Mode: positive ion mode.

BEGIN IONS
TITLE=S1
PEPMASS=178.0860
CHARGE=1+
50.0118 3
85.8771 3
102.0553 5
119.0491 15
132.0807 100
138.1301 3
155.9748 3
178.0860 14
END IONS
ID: Ion C10H12NO2+, likely [M+H]+ of C10H11NO2; structure open. Estimated probability 0.94. Observed at 2.7 min.
Peak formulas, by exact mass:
m/z 102.0553 C4H8NO2+ (C6H4 lost)
m/z 119.0491 C8H7O+ (C2H5NO lost)
m/z 132.0807 C9H10N+ (CH2O2 lost)
m/z 178.0860 precursor
Ranked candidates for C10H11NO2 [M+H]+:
12% 1,2,3,4-Tetrahydroisoquinoline-3-carboxylic acid, O=C(O)C1Cc2ccccc2CN1
3% O=C(O)C1NCCc2ccccc21
85% not listed

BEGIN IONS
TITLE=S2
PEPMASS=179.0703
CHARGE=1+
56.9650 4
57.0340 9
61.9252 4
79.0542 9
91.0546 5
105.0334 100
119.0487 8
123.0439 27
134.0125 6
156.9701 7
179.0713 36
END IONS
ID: Composition C10H11O3+; not identified further. Estimated probability 1.00. Observed at 2.8 min.
Peak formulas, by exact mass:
m/z 57.0340 C3H5O+ (C7H6O2 lost)
m/z 79.0542 C6H7+ (C4H4O3 lost)
m/z 91.0546 C7H7+ (C3H4O3 lost)
m/z 105.0334 C7H5O+ (C3H6O2 lost)
m/z 119.0487 C8H7O+ (C2H4O2 lost)
m/z 123.0439 C7H7O2+ (C3H4O lost)
m/z 179.0713 precursor

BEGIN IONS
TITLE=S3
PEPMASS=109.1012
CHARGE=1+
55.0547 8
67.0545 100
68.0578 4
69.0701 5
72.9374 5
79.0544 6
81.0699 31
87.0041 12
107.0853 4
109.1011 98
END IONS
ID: Composition C8H13+; not identified further. Estimated probability 1.00. Observed at 2.9 min.
Peak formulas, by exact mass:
m/z 55.0547 C4H7+ (C4H6 lost)
m/z 67.0545 C5H7+ (C3H6 lost)
m/z 69.0701 C5H9+ (C3H4 lost)
m/z 79.0544 C6H7+ (C2H6 lost)
m/z 81.0699 C6H9+ (C2H4 lost)
m/z 109.1011 precursor

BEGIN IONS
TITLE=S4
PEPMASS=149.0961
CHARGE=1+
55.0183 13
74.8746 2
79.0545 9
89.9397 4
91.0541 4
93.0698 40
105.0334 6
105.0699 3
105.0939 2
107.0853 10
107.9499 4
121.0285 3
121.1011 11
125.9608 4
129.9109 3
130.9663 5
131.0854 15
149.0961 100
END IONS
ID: Composition C10H13O+; not identified further. Estimated probability 1.00. Observed at 2.9 min.
Peak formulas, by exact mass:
m/z 55.0183 C3H3O+ (C7H10 lost)
m/z 79.0545 C6H7+ (C4H6O lost)
m/z 91.0541 C7H7+ (C3H6O lost)
m/z 93.0698 C7H9+ (C3H4O lost)
m/z 105.0334 C7H5O+ (C3H8 lost)
m/z 105.0699 C8H9+ (C2H4O lost)
m/z 107.0853 C8H11+ (C2H2O lost)
m/z 121.1011 C9H13+ (CO lost)
m/z 131.0854 C10H11+ (H2O lost)
m/z 149.0961 precursor

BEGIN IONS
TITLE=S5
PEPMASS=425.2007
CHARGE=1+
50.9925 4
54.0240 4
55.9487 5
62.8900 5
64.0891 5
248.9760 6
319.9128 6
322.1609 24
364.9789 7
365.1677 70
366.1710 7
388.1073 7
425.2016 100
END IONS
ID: Not annotated. Observed at 3.0 min.

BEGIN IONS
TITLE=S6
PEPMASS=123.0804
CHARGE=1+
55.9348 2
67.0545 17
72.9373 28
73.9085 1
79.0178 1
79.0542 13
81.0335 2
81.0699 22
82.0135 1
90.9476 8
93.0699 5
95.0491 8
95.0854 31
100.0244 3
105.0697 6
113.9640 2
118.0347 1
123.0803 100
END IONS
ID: Composition C8H11O+; not identified further. Estimated probability 1.00. Observed at 3.0 min.
Peak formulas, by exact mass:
m/z 67.0545 C5H7+ (C3H4O lost)
m/z 79.0542 C6H7+ (C2H4O lost)
m/z 81.0335 C5H5O+ (C3H6 lost)
m/z 81.0699 C6H9+ (C2H2O lost)
m/z 93.0699 C7H9+ (CH2O lost)
m/z 95.0491 C6H7O+ (C2H4 lost)
m/z 95.0854 C7H11+ (CO lost)
m/z 105.0697 C8H9+ (H2O lost)
m/z 123.0803 precursor

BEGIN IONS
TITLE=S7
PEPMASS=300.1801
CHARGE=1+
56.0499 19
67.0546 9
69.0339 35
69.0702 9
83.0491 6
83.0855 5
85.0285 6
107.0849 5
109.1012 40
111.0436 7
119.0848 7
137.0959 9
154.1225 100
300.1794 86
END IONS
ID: Composition C15H26NO5+; not identified further. Estimated probability 1.00. Observed at 3.0 min.
Peak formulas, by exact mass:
m/z 56.0499 C3H6N+
m/z 67.0546 C5H7+
m/z 69.0339 C4H5O+
m/z 69.0702 C5H9+
m/z 83.0491 C5H7O+
m/z 83.0855 C6H11+
m/z 85.0285 C4H5O2+
m/z 107.0849 C8H11+ (C7H15NO5 lost)
m/z 109.1012 C8H13+ (C7H13NO5 lost)
m/z 111.0436 C6H7O2+ (C9H19NO3 lost)
m/z 119.0848 C9H11+ (C6H15NO5 lost)
m/z 137.0959 C9H13O+ (C6H13NO4 lost)
m/z 154.1225 C9H16NO+ (C6H10O4 lost)
m/z 300.1794 precursor

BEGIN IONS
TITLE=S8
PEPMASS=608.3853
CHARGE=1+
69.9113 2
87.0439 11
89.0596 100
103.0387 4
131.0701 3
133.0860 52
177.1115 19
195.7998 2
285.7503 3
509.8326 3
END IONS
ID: Best structure, with high confidence: HO-PEG13-OH, OCCOCCOCCOCCOCCOCCOCCOCCOCCOCCOCCOCCOCCO (C26H54O14, [M+NH4]+). Likely class: Organooxygen compounds. Estimated probability 0.97. Observed at 3.0 min.
Peak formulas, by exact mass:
m/z 87.0439 C4H7O2+
m/z 89.0596 C4H9O2+ (*CCOCCO)
m/z 133.0860 C6H13O3+ (*CCOCCOCCO)
m/z 177.1115 C8H17O4+ (*CCOCCOCCOCCO)
Ranked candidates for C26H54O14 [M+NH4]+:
97% HO-PEG13-OH, OCCOCCOCCOCCOCCOCCOCCOCCOCCOCCOCCOCCOCCO
3% not listed

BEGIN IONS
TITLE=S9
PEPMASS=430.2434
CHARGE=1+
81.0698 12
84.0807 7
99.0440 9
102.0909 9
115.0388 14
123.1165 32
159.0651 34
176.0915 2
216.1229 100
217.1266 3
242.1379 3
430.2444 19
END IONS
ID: Composition C21H36NO8+; not identified further. Likely class: Carboxylic acids and derivatives. Estimated probability 0.99. Observed at 3.1 min.
Peak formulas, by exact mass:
m/z 81.0698 C6H9+
m/z 84.0807 C5H10N+
m/z 99.0440 C5H7O2+
m/z 102.0909 C5H12NO+
m/z 115.0388 C5H7O3+
m/z 123.1165 C9H15+
m/z 159.0651 C7H11O4+
m/z 216.1229 C10H18NO4+
m/z 430.2444 precursor

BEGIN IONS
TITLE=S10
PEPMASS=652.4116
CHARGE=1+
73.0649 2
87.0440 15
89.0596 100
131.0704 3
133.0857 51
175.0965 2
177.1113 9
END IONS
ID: [M+NH4]+ of C28H58O15. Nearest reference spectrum HO-PEG14-OH, OCCOCCOCCOCCOCCOCCOCCOCCOCCOCCOCCOCCOCCOCCO; the fit is partial, so an isomer is as likely. Observed at 3.1 min.
Peak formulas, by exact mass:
m/z 73.0649 C4H9O+
m/z 87.0440 C4H7O2+
m/z 89.0596 C4H9O2+
m/z 131.0704 C6H11O3+
m/z 133.0857 C6H13O3+
m/z 175.0965 C8H15O4+
m/z 177.1113 C8H17O4+

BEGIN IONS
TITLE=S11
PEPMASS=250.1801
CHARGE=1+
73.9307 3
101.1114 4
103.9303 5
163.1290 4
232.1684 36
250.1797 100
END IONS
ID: Composition C15H24NO2+; not identified further. Estimated probability 0.97. Observed at 3.1 min.
Peak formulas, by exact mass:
m/z 232.1684 C15H22NO+ (H2O lost)
m/z 250.1797 precursor

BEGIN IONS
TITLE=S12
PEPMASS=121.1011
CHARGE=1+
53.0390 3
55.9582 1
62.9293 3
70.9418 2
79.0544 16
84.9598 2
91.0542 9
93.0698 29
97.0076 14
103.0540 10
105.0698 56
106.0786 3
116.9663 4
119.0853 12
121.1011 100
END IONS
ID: Composition C9H13+; not identified further. Likely class: Benzene and substituted derivatives. Estimated probability 1.00. Observed at 3.3 min.
Peak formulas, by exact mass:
m/z 53.0390 C4H5+ (C5H8 lost)
m/z 79.0544 C6H7+ (C3H6 lost)
m/z 91.0542 C7H7+ (C2H6 lost)
m/z 93.0698 C7H9+ (C2H4 lost)
m/z 105.0698 C8H9+ (CH4 lost)
m/z 121.1011 precursor

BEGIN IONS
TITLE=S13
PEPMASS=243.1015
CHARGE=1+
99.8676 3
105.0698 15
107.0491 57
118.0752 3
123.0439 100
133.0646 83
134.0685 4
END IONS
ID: Best structure, with high confidence: Equol, Oc1ccc(C2COc3cc(O)ccc3C2)cc1 (C15H14O3, [M+H]+). Likely class: Isoflavonoids. Estimated probability 0.90. Observed at 3.3 min.
Peak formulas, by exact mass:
m/z 105.0698 C8H9+ (C7H6O3 lost)
m/z 107.0491 C7H7O+ hydroxybenzyl
m/z 123.0439 C7H7O2+ (C8H8O lost)
m/z 133.0646 C9H9O+ (C6H6O2 lost)
Ranked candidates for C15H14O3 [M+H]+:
90% Equol, Oc1ccc(C2COc3cc(O)ccc3C2)cc1
10% not listed

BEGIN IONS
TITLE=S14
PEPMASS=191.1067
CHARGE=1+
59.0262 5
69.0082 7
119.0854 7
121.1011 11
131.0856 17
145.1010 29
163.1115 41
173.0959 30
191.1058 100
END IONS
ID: Composition C12H15O2+; not identified further. Estimated probability 1.00. Observed at 3.5 min.
Peak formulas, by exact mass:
m/z 119.0854 C9H11+ (C3H4O2 lost)
m/z 121.1011 C9H13+ (C3H2O2 lost)
m/z 131.0856 C10H11+ (C2H4O2 lost)
m/z 145.1010 C11H13+ (CH2O2 lost)
m/z 163.1115 C11H15O+ (CO lost)
m/z 173.0959 C12H13O+ (H2O lost)
m/z 191.1058 precursor

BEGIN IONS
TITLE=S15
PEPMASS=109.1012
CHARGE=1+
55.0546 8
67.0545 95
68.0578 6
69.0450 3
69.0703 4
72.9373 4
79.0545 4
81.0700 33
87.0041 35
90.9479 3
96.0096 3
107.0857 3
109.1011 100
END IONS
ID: Composition C8H13+; not identified further. Estimated probability 1.00. Observed at 3.6 min.
Peak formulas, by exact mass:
m/z 55.0546 C4H7+ (C4H6 lost)
m/z 67.0545 C5H7+ (C3H6 lost)
m/z 79.0545 C6H7+ (C2H6 lost)
m/z 81.0700 C6H9+ (C2H4 lost)
m/z 109.1011 precursor

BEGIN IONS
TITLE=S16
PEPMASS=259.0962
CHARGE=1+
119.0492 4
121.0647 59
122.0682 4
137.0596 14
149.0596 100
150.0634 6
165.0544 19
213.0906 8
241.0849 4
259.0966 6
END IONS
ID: Composition C15H15O4+; not identified further. Likely class: Stilbenes. Estimated probability 1.00. Observed at 3.6 min.
Peak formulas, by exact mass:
m/z 119.0492 C8H7O+ (C7H8O3 lost)
m/z 121.0647 C8H9O+ (C7H6O3 lost)
m/z 137.0596 C8H9O2+ (C7H6O2 lost)
m/z 149.0596 C9H9O2+ (C6H6O2 lost)
m/z 165.0544 C9H9O3+ (C6H6O lost)
m/z 213.0906 C14H13O2+ (CH2O2 lost)
m/z 259.0966 precursor

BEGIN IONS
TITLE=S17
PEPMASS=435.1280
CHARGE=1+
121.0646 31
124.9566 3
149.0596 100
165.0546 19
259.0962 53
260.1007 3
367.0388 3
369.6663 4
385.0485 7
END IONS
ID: Ion C21H23O10+, likely [M+H]+ of C21H22O10; structure open. Estimated probability 0.95. Observed at 3.6 min.
Peak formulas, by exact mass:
m/z 121.0646 C8H9O+
m/z 149.0596 C9H9O2+
m/z 165.0546 C9H9O3+
m/z 259.0962 C15H15O4+ (C6H8O6 lost)
Ranked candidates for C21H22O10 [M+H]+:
23% CC(C(=O)c1ccc(OC2OC(C(=O)O)C(O)C(O)C2O)cc1O)c1ccc(O)cc1
77% not listed

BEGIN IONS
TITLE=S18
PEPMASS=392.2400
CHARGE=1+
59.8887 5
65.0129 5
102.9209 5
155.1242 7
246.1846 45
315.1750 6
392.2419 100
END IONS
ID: Unknown. Observed at 3.7 min.

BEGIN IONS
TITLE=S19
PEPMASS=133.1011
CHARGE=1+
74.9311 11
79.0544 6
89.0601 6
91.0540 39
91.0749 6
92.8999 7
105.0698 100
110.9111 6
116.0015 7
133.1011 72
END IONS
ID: Composition C10H13+; not identified further. Estimated probability 1.00. Observed at 3.8 min.
Peak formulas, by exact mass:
m/z 79.0544 C6H7+ (C4H6 lost)
m/z 91.0540 C7H7+ (C3H6 lost)
m/z 105.0698 C8H9+ (C2H4 lost)
m/z 133.1011 precursor

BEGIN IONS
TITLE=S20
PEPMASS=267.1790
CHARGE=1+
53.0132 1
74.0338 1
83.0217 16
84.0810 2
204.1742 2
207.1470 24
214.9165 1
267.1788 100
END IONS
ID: No annotation. Observed at 4.2 min.

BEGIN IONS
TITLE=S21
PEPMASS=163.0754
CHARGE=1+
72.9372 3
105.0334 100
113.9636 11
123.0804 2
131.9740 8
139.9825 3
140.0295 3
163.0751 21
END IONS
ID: Composition C10H11O2+; not identified further. Estimated probability 0.92. Observed at 4.2 min.
Peak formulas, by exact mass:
m/z 105.0334 C7H5O+ (C3H6O lost)
m/z 163.0751 precursor
Ranked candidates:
30% Benzoylacetone, CC(=O)CC(=O)c1ccccc1 as [M+H]+
6% Allyl benzoate, C=CCOC(=O)c1ccccc1 as [M+H]+
5% 2-hydroxypropyl benzoate, CC(O)COC(=O)c1ccccc1 as [M+H-H2O]+
3% 3-hydroxypropyl benzoate, O=C(OCCCO)c1ccccc1 as [M+H-H2O]+
56% not listed

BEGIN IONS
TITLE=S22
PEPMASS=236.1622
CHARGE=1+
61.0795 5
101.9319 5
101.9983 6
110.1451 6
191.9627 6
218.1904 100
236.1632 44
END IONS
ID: No confident match or formula. Observed at 4.3 min.

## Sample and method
Organism or sample type: Mus musculus
Mass spectrometer: Q Exactive
Strain: C57BL/6N
Social defeat: yes
Method: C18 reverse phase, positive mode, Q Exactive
Latitude and longitude as deposited: 40.10 N, 107.25 W
Time: day 64
Setting: chronic disruption of rhythms
Material: blood plasma
Treatment: vehicle (borate-buffered saline)
Data set: ONR Primary - plasma
MassIVE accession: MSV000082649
